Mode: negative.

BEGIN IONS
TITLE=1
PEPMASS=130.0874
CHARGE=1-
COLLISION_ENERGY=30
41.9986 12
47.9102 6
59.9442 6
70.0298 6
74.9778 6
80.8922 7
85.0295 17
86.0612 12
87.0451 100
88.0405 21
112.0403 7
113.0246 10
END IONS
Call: Composition C6H12NO2-; not identified further. RT = 3.4 min

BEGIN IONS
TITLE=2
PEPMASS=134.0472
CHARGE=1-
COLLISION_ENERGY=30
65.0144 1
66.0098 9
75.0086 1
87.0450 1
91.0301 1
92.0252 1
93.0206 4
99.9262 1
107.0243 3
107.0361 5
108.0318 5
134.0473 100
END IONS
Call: Composition C5H4N5-; not identified further. RT = 3.4 min

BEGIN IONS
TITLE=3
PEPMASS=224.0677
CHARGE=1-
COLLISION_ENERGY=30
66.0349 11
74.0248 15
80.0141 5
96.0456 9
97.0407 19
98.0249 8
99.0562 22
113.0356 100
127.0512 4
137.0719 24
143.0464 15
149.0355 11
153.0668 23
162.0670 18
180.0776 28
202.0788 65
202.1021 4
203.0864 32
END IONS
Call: Likely formula C9H11N3O4 ([M-H]-, ion C9H10N3O4-). Likely class: Carboxylic acids and derivatives. RT = 3.4 min

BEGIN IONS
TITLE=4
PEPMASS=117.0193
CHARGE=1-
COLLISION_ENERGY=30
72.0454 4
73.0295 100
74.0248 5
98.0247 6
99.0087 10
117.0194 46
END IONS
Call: Composition C4H5O4-; not identified further. RT = 3.4 min

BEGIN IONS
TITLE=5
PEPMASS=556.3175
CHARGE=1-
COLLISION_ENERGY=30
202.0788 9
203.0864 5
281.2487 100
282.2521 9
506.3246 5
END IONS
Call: [M+Cl]- of LPC 18:1, C26H52NO7P. RT = 3.4 min

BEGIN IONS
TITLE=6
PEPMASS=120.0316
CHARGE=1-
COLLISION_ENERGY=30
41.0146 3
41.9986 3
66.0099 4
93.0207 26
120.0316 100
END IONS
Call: Composition C4H2N5-; not identified further. RT = 3.4 min

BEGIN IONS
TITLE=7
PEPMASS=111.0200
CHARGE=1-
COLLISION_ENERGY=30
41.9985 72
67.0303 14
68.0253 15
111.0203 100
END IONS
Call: Likely formula C4H4N2O2 ([M-H]-, ion C4H3N2O2-). RT = 3.4 min.
Chance of each structure for C4H4N2O2 [M-H]-: Uracil, O=c1cc[nH]c(=O)[nH]1, p=0.08; 3H-imidazole-4-carboxylic acid, O=C(O)c1c[nH]cn1, p=0.06; 1H-pyrazole-5-carboxylic acid, O=C(O)c1cc[nH]n1, p=0.03; other, p=0.83

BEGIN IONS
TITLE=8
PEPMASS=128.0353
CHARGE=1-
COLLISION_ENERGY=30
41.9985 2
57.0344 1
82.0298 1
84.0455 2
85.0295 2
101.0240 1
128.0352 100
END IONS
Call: Composition C5H6NO3-; not identified further. May be an in-source fragment. RT = 3.4 min

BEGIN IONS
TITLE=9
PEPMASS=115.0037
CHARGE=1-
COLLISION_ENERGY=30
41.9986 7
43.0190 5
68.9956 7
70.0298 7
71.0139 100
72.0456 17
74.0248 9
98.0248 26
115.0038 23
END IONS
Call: Composition C4H3O4-; not identified further. RT = 3.4 min

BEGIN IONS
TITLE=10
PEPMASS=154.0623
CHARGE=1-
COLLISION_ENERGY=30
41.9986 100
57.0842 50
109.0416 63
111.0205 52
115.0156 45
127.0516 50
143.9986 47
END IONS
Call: Composition C6H8N3O2-; not identified further. RT = 3.5 min

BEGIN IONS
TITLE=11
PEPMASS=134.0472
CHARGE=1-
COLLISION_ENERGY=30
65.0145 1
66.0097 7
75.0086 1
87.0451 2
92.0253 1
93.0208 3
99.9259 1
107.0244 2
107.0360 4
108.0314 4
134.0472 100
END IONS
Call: Composition C5H4N5-; not identified further. RT = 3.5 min

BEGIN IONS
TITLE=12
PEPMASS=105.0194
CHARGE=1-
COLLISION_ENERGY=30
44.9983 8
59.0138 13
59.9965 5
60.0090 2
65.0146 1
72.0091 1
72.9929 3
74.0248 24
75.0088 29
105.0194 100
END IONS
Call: Composition C3H5O4-; not identified further. RT = 3.5 min

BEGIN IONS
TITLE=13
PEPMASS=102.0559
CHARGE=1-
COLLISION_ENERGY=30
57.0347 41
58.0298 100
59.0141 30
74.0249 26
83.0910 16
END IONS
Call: Likely formula C4H9NO2 ([M-H]-, ion C4H8NO2-). RT = 3.5 min

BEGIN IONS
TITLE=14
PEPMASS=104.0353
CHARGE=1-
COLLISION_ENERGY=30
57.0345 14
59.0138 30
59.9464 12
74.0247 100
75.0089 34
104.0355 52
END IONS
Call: Composition C3H6NO3-; not identified further. May be an in-source fragment. RT = 3.5 min

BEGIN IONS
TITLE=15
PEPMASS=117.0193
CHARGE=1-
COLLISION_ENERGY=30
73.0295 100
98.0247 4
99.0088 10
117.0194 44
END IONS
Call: Composition C4H5O4-; not identified further. RT = 3.5 min

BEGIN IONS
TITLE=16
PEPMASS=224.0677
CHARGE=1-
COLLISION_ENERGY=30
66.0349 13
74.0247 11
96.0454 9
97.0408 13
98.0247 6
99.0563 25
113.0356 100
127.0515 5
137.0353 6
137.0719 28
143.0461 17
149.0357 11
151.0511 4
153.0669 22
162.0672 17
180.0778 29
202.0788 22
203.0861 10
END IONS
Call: Likely formula C9H11N3O4 ([M-H]-, ion C9H10N3O4-). RT = 3.5 min

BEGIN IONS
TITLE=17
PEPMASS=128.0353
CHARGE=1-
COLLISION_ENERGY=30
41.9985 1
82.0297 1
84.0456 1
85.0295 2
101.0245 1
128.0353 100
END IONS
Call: Composition C5H6NO3-; not identified further. May be an in-source fragment. RT = 3.5 min

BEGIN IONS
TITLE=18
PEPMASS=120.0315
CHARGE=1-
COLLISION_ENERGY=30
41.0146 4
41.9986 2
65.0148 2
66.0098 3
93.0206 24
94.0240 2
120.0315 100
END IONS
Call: Composition C4H2N5-; not identified further. RT = 3.5 min

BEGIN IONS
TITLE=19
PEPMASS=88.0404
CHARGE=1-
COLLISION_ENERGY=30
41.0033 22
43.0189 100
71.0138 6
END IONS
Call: Composition C3H6NO2-; not identified further. May be an in-source fragment. RT = 3.5 min

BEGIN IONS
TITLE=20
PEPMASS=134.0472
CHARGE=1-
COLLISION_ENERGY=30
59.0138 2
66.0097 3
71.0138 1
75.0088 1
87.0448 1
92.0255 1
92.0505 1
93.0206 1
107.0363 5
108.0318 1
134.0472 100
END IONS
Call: Composition C5H4N5-; not identified further. RT = 3.6 min

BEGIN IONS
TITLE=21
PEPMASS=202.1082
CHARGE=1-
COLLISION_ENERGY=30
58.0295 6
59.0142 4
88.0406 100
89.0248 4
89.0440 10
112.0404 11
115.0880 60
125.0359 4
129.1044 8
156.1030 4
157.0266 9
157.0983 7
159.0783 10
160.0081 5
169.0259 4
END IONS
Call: Composition C9H16NO4-; not identified further. RT = 3.6 min

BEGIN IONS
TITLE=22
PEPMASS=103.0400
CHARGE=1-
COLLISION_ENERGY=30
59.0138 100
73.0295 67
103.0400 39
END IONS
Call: Composition C4H7O3-; not identified further. RT = 3.6 min

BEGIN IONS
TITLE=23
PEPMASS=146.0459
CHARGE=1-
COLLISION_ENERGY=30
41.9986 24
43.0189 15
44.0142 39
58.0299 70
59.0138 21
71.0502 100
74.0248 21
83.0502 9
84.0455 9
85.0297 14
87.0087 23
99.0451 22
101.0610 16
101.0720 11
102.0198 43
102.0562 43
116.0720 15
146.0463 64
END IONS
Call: Composition C5H8NO4-; not identified further. RT = 3.6 min

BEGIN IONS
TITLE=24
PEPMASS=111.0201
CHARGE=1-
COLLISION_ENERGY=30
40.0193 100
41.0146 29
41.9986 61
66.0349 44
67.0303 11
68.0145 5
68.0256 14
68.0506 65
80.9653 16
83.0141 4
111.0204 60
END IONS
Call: Likely formula C4H4N2O2 ([M-H]-, ion C4H3N2O2-). RT = 3.6 min

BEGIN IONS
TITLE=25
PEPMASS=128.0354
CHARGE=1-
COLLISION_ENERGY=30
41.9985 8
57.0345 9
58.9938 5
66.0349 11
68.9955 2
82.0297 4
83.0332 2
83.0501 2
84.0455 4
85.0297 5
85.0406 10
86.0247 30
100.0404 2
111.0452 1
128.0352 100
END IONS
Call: Composition C5H6NO3-; not identified further. RT = 3.6 min

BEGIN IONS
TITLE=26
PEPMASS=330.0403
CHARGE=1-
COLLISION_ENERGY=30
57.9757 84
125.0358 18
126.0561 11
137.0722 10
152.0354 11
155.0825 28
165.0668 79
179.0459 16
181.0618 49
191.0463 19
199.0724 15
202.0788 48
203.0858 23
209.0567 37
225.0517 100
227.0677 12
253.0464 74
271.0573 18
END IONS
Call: Likely formula C11H13N3O7S ([M-H]-, ion C11H12N3O7S-). RT = 3.7 min

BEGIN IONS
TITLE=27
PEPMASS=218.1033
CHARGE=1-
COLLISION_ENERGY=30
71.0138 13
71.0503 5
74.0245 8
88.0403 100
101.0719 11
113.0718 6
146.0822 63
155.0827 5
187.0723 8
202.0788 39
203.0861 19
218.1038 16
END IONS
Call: Likely formula C9H17NO5 ([M-H]-, ion C9H16NO5-). RT = 3.7 min.
Chance of each structure for C9H17NO5 [M-H]-: pantothenic acid, CC(C)(CO)C(O)C(=O)NCCC(=O)O, p=0.30; CC(C)(CO)C(O)C(=O)OCCC(N)=O, p=0.04; other, p=0.66

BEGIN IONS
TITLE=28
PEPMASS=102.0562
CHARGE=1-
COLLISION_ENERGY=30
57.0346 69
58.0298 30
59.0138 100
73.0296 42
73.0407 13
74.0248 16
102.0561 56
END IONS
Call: Likely formula C4H9NO2 ([M-H]-, ion C4H8NO2-). RT = 3.7 min

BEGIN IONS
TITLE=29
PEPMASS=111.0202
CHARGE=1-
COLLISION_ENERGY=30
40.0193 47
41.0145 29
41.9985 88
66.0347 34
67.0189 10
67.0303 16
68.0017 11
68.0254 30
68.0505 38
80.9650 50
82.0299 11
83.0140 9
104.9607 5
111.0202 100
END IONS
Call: Likely formula C4H4N2O2 ([M-H]-, ion C4H3N2O2-). RT = 3.7 min

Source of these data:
Acquired on: Thermo Orbitrap Exploris 120
Run details: run type: pooled QC; chromatography: HILIC; ACQUITY UPLC BEH Amide (150 x 2.1 mm, 1.7 μm); material: Tumor cells
Study: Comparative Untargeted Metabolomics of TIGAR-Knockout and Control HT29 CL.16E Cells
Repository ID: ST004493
